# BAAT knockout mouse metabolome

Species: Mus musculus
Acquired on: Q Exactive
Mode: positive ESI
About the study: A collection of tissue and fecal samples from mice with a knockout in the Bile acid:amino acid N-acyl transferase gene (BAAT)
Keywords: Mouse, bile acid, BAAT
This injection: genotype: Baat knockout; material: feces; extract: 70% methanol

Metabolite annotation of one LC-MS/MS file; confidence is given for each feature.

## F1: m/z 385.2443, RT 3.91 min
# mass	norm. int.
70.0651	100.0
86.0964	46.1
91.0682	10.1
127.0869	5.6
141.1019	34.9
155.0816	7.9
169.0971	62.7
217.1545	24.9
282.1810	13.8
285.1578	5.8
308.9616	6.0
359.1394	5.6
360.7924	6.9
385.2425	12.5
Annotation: Likely formula C18H32N4O5 ([M+H]+, ion C18H33N4O5+). Likely class: Polypeptides.
Fragment ions: 70.0651 C4H8N+; 86.0964 C5H12N+; 127.0869 C6H11N2O+; 141.1019 C7H13N2O+; 155.0816 C7H11N2O2+; 169.0971 C8H13N2O2+; 217.1545 C10H21N2O3+; 282.1810 C14H24N3O3+; 385.2425 precursor

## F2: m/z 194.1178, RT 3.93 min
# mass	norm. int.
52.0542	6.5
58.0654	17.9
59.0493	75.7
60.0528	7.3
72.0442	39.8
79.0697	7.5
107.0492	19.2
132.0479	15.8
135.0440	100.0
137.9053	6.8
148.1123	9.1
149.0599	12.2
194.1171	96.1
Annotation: Ion formula C11H16NO2+; adduct and structure open.
Ranked candidates for C11H16NO2 [M]+: (4-carboxyphenyl)methyl-trimethylazanium, C[N+](C)(C)Cc1ccc(C(=O)O)cc1 (0.33); something else (0.67)
Fragment ions: 58.0654 C3H8N+; 59.0493 C3H7O+; 72.0442 C3H6NO+; 107.0492 C7H7O+; 135.0440 C8H7O2+; 148.1123 C10H14N+; 149.0599 C9H9O2+; 194.1171 precursor

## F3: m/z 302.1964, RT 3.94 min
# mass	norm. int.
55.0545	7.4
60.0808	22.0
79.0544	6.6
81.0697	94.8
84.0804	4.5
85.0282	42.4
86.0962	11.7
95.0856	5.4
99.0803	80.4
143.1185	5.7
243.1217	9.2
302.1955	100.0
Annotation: Level 3: CAR 8:1;O | C15H27NO5 | [M+H]+.
Fragment ions: 55.0545 C4H7+; 60.0808 C3H10N+; 79.0544 C6H7+; 81.0697 C6H9+; 84.0804 C5H10N+; 85.0282 C4H5O2+; 86.0962 C5H12N+; 95.0856 C7H11+; 99.0803 C6H11O+; 243.1217 C12H19O5+; 302.1955 precursor

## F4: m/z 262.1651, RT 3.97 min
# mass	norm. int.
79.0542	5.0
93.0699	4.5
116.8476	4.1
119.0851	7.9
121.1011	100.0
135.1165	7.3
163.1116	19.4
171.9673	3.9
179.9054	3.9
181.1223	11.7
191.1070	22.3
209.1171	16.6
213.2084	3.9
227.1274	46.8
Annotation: Likely formula C12H20O5 ([M+NH4]+, ion C12H24NO5+).
Fragment ions: 79.0542 C6H7+; 93.0699 C7H9+; 119.0851 C9H11+; 121.1011 C9H13+; 135.1165 C10H15+; 163.1116 C11H15O+; 181.1223 C11H17O2+; 191.1070 C12H15O2+; 209.1171 C12H17O3+; 227.1274 C12H19O4+

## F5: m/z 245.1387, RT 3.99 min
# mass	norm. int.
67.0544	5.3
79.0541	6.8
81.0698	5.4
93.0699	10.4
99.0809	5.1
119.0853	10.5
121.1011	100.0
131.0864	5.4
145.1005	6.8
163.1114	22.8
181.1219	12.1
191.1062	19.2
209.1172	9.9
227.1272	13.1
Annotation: Likely formula C12H20O5 ([M+H]+, ion C12H21O5+).
Fragment ions: 67.0544 C5H7+; 79.0541 C6H7+; 81.0698 C6H9+; 93.0699 C7H9+; 99.0809 C6H11O+; 119.0853 C9H11+; 121.1011 C9H13+; 145.1005 C11H13+; 163.1114 C11H15O+; 181.1219 C11H17O2+; 191.1062 C12H15O2+; 209.1172 C12H17O3+; 227.1272 C12H19O4+

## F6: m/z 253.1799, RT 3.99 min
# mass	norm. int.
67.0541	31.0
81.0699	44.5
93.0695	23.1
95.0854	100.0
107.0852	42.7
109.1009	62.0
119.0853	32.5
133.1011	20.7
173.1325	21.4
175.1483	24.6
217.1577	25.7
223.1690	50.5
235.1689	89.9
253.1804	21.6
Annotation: Likely formula C15H24O3 ([M+H]+, ion C15H25O3+).
Fragment ions: 67.0541 C5H7+; 81.0699 C6H9+; 93.0695 C7H9+; 95.0854 C7H11+; 107.0852 C8H11+; 109.1009 C8H13+; 119.0853 C9H11+; 133.1011 C10H13+; 173.1325 C13H17+; 175.1483 C13H19+; 217.1577 C15H21O+; 223.1690 C14H23O2+; 235.1689 C15H23O2+; 253.1804 precursor

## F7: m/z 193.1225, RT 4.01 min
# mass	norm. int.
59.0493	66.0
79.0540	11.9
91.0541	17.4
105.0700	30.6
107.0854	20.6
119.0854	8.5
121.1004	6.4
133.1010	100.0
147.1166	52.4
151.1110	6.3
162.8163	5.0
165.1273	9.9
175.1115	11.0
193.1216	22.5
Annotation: Ion formula C12H17O2+; adduct and structure open.
Fragment ions: 59.0493 C3H7O+; 79.0540 C6H7+; 91.0541 C7H7+; 105.0700 C8H9+; 107.0854 C8H11+; 119.0854 C9H11+; 121.1004 C9H13+; 133.1010 C10H13+; 147.1166 C11H15+; 151.1110 C10H15O+; 165.1273 C11H17O+; 175.1115 C12H15O+; 193.1216 precursor

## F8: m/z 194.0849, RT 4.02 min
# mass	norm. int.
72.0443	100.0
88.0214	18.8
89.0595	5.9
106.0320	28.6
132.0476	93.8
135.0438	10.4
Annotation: Likely formula C7H15NO3S ([M+H]+, ion C7H16NO3S+).
Ranked candidates for C7H15NO3S [M+H]+: CN(C)C(=S)OCCOCCO (in silico) (0.10); CC(OCCO)SC(=O)N(C)C (in silico) (0.03); something else (0.87)
Fragment ions: 72.0443 C3H6NO+; 88.0214 C3H6NS+; 89.0595 C4H9O2+; 106.0320 C3H8NOS+; 132.0476 C5H10NOS+

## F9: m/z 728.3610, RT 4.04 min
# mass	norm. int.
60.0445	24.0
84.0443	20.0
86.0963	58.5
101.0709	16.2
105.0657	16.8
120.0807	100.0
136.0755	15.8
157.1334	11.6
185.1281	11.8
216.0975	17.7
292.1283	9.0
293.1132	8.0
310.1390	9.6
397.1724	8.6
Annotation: Likely formula C35H49N7O10 ([M+H]+, ion C35H50N7O10+).
Ranked candidates for C35H49N7O10 [M+H]+: CCC(C)C(N)C(=O)NC(C)C(=O)NC(Cc1ccccc1)C(=O)NC(CO)C(=O)NC(CCC(N)=O)C(=O)NC(Cc1ccc(O)cc1)C(=O)O (in silico) (0.19); something else (0.81)
Fragment ions: 60.0445 C2H6NO+; 84.0443 C4H6NO+; 86.0963 C5H12N+; 101.0709 C4H9N2O+; 105.0657 C3H9N2O2+; 120.0807 C8H10N+; 136.0755 C8H10NO+; 157.1334 C8H17N2O+; 185.1281 C9H17N2O2+; 216.0975 C8H14N3O4+; 292.1283 C14H18N3O4+; 310.1390 C14H20N3O5+

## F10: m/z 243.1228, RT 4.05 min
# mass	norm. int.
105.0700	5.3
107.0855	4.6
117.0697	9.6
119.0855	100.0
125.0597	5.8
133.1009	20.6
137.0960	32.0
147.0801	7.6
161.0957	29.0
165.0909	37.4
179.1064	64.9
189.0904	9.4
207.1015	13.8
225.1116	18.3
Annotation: Ion formula C12H19O5+; adduct and structure open.
Fragment ions: 105.0700 C8H9+; 107.0855 C8H11+; 117.0697 C9H9+; 119.0855 C9H11+; 125.0597 C7H9O2+; 133.1009 C10H13+; 137.0960 C9H13O+; 147.0801 C10H11O+; 161.0957 C11H13O+; 165.0909 C10H13O2+; 179.1064 C11H15O2+; 189.0904 C12H13O2+; 207.1015 C12H15O3+; 225.1116 C12H17O4+

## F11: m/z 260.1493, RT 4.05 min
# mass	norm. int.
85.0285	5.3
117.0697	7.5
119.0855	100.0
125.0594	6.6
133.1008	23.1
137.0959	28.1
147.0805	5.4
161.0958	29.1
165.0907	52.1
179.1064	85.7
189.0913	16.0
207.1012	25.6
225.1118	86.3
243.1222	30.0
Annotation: Ion formula C12H22NO5+; adduct and structure open.
Fragment ions: 85.0285 C4H5O2+; 117.0697 C9H9+; 119.0855 C9H11+; 125.0594 C7H9O2+; 133.1008 C10H13+; 137.0959 C9H13O+; 147.0805 C10H11O+; 161.0958 C11H13O+; 165.0907 C10H13O2+; 179.1064 C11H15O2+; 189.0913 C12H13O2+; 207.1012 C12H15O3+; 225.1118 C12H17O4+; 243.1222 C12H19O5+

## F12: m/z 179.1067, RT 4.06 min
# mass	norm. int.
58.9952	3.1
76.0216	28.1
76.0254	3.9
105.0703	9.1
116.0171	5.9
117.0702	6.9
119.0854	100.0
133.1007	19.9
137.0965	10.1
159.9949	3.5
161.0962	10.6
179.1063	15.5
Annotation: Ion formula C11H15O2+; adduct and structure open.
Fragment ions: 105.0703 C8H9+; 117.0702 C9H9+; 119.0854 C9H11+; 133.1007 C10H13+; 137.0965 C9H13O+; 161.0962 C11H13O+; 179.1063 precursor
